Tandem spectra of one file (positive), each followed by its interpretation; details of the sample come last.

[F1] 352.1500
70.0656:4[C4H8N+] 72.0811:15[C4H10N+] 80.9482:4 86.0966:32[C5H12N+] 120.0808:100[C8H10N+] 121.0844:5 130.0504:5[C5H8NO3+] 136.0759:42[C8H10NO+] 146.0632:4 148.0604:10[C5H10NO4+] 159.0919:11[C10H11N2+] 166.0535:5 170.0599:15[C11H8NO+] 177.1020:9[C10H13N2O+] 191.1181:18[C11H15N2O+] 205.0815:7[C7H13N2O5+] 205.0979:4[C11H13N2O2+] 219.1133:4[C12H15N2O2+] 219.1491:14[C13H19N2O+] 239.1034:5[C11H15N2O4+] 249.1599:20[C14H21N2O2+] 271.1078:5[C15H15N2O3+ loss of CH7NO3] 335.1057:6
What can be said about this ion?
Ion C16H22N3O6+, likely [M+H]+ of C16H21N3O6; structure open. Confidence 0.95. Eluted at 50 s.
Possible structures for C16H21N3O6 [M+H]+ (probability): 5% Gly-Phe-Glu, NCC(=O)NC(Cc1ccccc1)C(=O)NC(CCC(=O)O)C(=O)O; 5% Phe-Gly-Glu, NC(Cc1ccccc1)C(=O)NCC(=O)NC(CCC(=O)O)C(=O)O; 90% other

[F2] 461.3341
70.0655:5[C4H8N+] 72.0811:100[C4H10N+] 86.0966:38[C5H12N+] 129.1023:4[C6H13N2O+] 132.1021:6[C6H14NO2+] 175.0342:9[C5H7N2O5+] 187.1076:7[C8H15N2O3+] 201.1236:4[C9H17N2O3+] 215.1037:4[C9H15N2O4+] 231.1706:42[C11H23N2O3+] 233.0255:9 235.0397:4 347.0937:14
What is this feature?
Composition C22H45N4O6+; not identified further. Confidence 0.98. Eluted at 72 s.
Possible structures for C11H22N2O3 [2M+H]+ (probability): 19% ValylIsoleucine, CCC(C)C(NC(=O)C(N)C(C)C)C(=O)O; 12% Valylleucine, CC(C)CC(NC(=O)C(N)C(C)C)C(=O)O; 69% other

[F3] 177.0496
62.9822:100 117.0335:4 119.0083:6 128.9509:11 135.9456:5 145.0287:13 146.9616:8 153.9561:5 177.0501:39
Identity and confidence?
Unknown. Eluted at 73 s.

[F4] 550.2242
84.0445:9[C4H6NO+] 98.0600:5[C5H8NO+] 126.0551:41[C6H8NO2+] 138.0551:100[C7H8NO2+] 144.0657:18[C6H10NO3+] 168.0657:37[C8H10NO3+] 186.0763:30[C8H12NO4+] 204.0869:54[C8H14NO5+]
Identity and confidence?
Composition C22H36N3O13+; not identified further. Confidence 1.00. Eluted at 78 s.
Possible structures (probability): 30% (NAG)(NAM)-A, CC(=O)NC1C(OC2C(CO)OC(O)C(NC(C)=O)C2OC(C)C(=O)NC(C)C(=O)O)OC(CO)C(O)C1O as [M+H-H2O]+; 10% (NAG)(anNAM)-A, CC(=O)NC1C(OC2C3COC(O3)C(NC(C)=O)C2OC(C)C(=O)NC(C)C(=O)O)OC(CO)C(O)C1O as [M+H]+; 60% other

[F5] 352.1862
72.0811:53[C4H10N+] 86.0965:24[C5H12N+] 120.0809:100[C8H10N+] 136.0758:55[C8H10NO+] 138.0546:5[C7H8NO2+] 143.1180:26[C7H15N2O+] 165.0549:4[C9H9O3+] 171.1125:8[C8H15N2O2+] 182.0810:9[C9H12NO3+] 189.1236:5[C8H17N2O3+] 217.0969:5[C12H13N2O2+] 219.1498:26[C13H19N2O+] 235.1080:12[C12H15N2O3+] 247.1437:5[C14H19N2O2+] 249.1598:21[C14H21N2O2+] 253.1185:6[C12H17N2O4+ loss of C5H9NO] 257.1132:5[C11H17N2O5+ loss of C6H9N] 263.1031:4[C13H15N2O4+ loss of C4H11NO] 352.1839:11[C17H26N3O5+ (precursor)]
What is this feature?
Ion C17H26N3O5+, likely [M+H]+ of C17H25N3O5; structure open. Confidence 0.98. Eluted at 65 s.
Possible structures for C17H25N3O5 [M+H]+ (probability): 16% Val-Ala-Tyr, CC(NC(=O)C(N)C(C)C)C(=O)NC(Cc1ccc(O)cc1)C(=O)O; 84% other

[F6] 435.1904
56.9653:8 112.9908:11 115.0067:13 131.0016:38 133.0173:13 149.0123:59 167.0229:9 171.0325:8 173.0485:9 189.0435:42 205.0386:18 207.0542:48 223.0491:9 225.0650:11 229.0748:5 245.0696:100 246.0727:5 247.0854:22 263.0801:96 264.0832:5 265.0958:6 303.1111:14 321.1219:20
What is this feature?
Unknown. Eluted at 73 s.

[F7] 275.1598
84.0445:5[C4H6NO+] 86.0965:100[C5H12N+] 116.0706:14[C5H10NO2+] 130.0500:10[C5H8NO3+] 157.1337:5 162.0762:60[C6H12NO4+] 275.1603:8[C12H23N2O5+ (precursor)]
Annotation?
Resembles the [M+H]+ spectrum of H-Ile-Pro-OH (CCC(C)C(N)C(=O)N1CCCC1C(=O)O, m/z 229.1547); the precursor differs by +CH2O2. 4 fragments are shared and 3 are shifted. That gives C12H22N2O5 ([M+H]+). The formula is firmer than the structure. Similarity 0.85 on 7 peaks. Eluted at 39 s.

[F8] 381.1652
70.0655:11[C4H8N+] 86.0966:5[C5H12N+] 120.0809:11[C8H10N+] 136.0759:7[C8H10NO+] 160.0759:100[C10H10NO+] 173.1289:7[C8H17N2O2+] 184.0765:4[C12H10NO+] 202.0863:9[C12H12NO2+] 219.1134:38[C12H15N2O2+]
Identity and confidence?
Ion C18H25N2O7+, likely [M+H]+ of C18H24N2O7; structure open. Confidence 0.97. Eluted at 55 s.
Possible structures for C18H24N2O7 [M+H]+ (probability): 15% CC(=O)NCCc1c[nH]c2ccc(OC3OC(CO)C(O)C(O)C3O)cc12 (in silico); 5% CC(=O)NCCc1c[nH]c2cc(OC3OC(CO)C(O)C(O)C3O)ccc12; 80% other

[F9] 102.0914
55.0548:3[C4H7+ loss of CH5NO] 56.9653:7 57.0704:25[C4H9+ loss of CH3NO] 59.0496:1[C3H7O+ loss of C2H5N] 59.0609:4 60.0449:22[C2H6NO+ loss of C3H6] 79.0181:4 84.0810:1[C5H10N+ loss of H2O] 84.9598:4 85.0649:6[C5H9O+ loss of NH3] 88.0233:2 102.0914:100[C5H12NO+ (precursor)]
What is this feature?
Composition C5H12NO+; not identified further. Confidence 1.00. Eluted at 46 s.

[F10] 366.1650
70.0655:93[C4H8N+] 84.0809:10[C5H10N+] 86.0965:12[C5H12N+] 105.0700:69[C8H9+] 110.0715:36[C5H8N3+] 116.0706:26[C5H10NO2+] 120.0808:100[C8H10N+] 122.0965:81[C8H12N+] 129.1024:25[C6H13N2O+] 130.0497:14[C5H8NO3+] 136.0759:20[C8H10NO+] 138.0526:10 148.0607:24[C5H10NO4+] 154.0497:17[C7H8NO3+] 156.0268:15 157.0973:36[C7H13N2O2+] 185.0921:20[C8H13N2O3+] 191.1176:43[C11H15N2O+] 219.1153:16 223.1082:10[C11H15N2O3+] 223.1558:19[C13H21NO2+•] 229.1550:16[C11H21N2O3+] 235.1185:10[C10H19O6+] 251.1503:19 268.1266:12 269.1112:10 279.1346:22[C14H19N2O4+ loss of C3H5NO2] 366.1653:44[C17H24N3O6+ (precursor)]
Identity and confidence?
Ion C17H24N3O6+, likely [M+H]+ of C17H23N3O6; structure open. Confidence 0.98. Eluted at 40 s.

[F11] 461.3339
55.0548:4[C4H7+] 70.0655:10[C4H8N+] 72.0811:100[C4H10N+] 86.0966:85[C5H12N+] 116.0705:7[C5H10NO2+] 132.1019:11[C6H14NO2+] 148.0608:7[C5H10NO4+] 185.1647:10[C10H21N2O+] 187.1076:4[C8H15N2O3+] 201.0870:4[C8H13N2O4+] 229.1550:5[C11H21N2O3+] 230.1584:6 231.1705:68[C11H23N2O3+] 232.1734:5 261.1447:4[C11H21N2O5+]
Which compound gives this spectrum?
Composition C22H45N4O6+; not identified further. Confidence 0.98. Eluted at 51 s.

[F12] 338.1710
72.0811:33[C4H10N+] 74.0603:11[C3H8NO+] 86.0966:4[C5H12N+] 101.0711:4[C4H9N2O+] 120.0809:100[C8H10N+] 121.0843:4 127.0503:16[C5H7N2O2+] 129.1023:33[C6H13N2O+] 136.0759:14[C8H10NO+] 157.0978:8[C7H13N2O2+] 165.0548:11[C9H9O3+] 166.0865:23[C9H12NO2+] 173.0926:8[C7H13N2O3+] 176.1071:12[C11H14NO+] 182.0815:17[C9H12NO3+] 191.1025:9[C7H15N2O4+] 191.1183:16[C11H15N2O+] 219.1129:6[C12H15N2O2+] 221.1286:26[C12H17N2O2+] 239.1028:6[C11H15N2O4+ loss of C5H9NO] 249.1236:8[C13H17N2O3+ loss of C3H7NO2]
Annotation?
Ion C16H24N3O5+, likely [M+H]+ of C16H23N3O5; structure open. Confidence 0.92. Eluted at 66 s.
Possible structures for C16H23N3O5 [M+H]+ (probability): 19% Gly-Val-Tyr, CC(C)C(NC(=O)CN)C(=O)NC(Cc1ccc(O)cc1)C(=O)O; 4% Val-Gly-Tyr, CC(C)C(N)C(=O)NCC(=O)NC(Cc1ccc(O)cc1)C(=O)O; 77% other

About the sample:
Source given for the study: environmental samples
Mass spectrometer: Q Exactive
Preparation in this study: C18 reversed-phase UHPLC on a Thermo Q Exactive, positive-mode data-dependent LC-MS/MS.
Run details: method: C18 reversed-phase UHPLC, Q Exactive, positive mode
Project: EMP 500 Metabolomics
